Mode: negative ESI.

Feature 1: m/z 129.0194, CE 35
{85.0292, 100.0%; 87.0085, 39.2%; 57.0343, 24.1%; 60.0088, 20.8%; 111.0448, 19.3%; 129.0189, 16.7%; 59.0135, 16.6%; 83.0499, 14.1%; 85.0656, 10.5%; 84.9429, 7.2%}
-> Assigned ions: 87.0085 C3H3O3-, 85.0292 C4H5O2-, 59.0135 C2H3O2-, 57.0343 C3H5O-. Likely formula C5H6O4 ([M-H]-, ion C5H5O4-). Retention 111 s.
Chance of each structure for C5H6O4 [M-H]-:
  30% Acetylpyruvic acid, CC(=O)CC(=O)C(=O)O
  22% 3-hydroxy-3-methyloxolane-2,5-dione, CC1(O)CC(=O)OC1=O
  7% 3-hydroxy-4-oxopent-2-enoic acid, CC(=O)C(O)=CC(=O)O
  41% other

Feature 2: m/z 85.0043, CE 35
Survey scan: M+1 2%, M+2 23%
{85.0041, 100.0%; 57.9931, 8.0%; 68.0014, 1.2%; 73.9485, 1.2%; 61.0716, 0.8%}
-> Likely formula C2H2N2O2 ([M-H]-, ion C2HN2O2-). Retention 114 s.
Chance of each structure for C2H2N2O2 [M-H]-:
  24% 1-cyano-N-hydroxyformamide, N#CC(=O)NO
  76% other

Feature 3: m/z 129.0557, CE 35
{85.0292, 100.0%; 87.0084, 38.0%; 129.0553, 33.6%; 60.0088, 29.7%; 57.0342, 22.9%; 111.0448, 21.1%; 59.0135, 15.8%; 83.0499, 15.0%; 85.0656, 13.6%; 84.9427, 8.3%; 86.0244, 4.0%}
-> Main product ions: 87.0084 C3H3O3-, 85.0292 C4H5O2-. Composition C6H9O3-; not identified further. Retention 117 s.

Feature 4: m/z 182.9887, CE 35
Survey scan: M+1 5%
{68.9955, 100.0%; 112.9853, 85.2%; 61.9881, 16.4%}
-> Fragments: 112.9853 C2F3O2-, 68.9955 CF3-. Composition C3HF6O2-; not identified further. Class: Organooxygen compounds. Retention 139 s.

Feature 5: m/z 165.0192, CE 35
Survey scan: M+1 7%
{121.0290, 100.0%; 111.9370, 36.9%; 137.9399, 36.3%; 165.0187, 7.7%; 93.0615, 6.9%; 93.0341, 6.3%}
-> Fragments: 121.0290 C7H5O2-, 93.0341 C6H5O-. Likely formula C8H6O4 ([M-H]-, ion C8H5O4-). Retention 171 s.

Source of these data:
Source: Homo sapiens
Instrument: Thermo Orbitrap Fusion Lumos Tribrid
Preparation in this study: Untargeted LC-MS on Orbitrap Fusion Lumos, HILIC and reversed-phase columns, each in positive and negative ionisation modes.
Material: pre-infusion CD19 CAR-T cells
Method: HILIC negative mode
Clinical group: leukemia
Run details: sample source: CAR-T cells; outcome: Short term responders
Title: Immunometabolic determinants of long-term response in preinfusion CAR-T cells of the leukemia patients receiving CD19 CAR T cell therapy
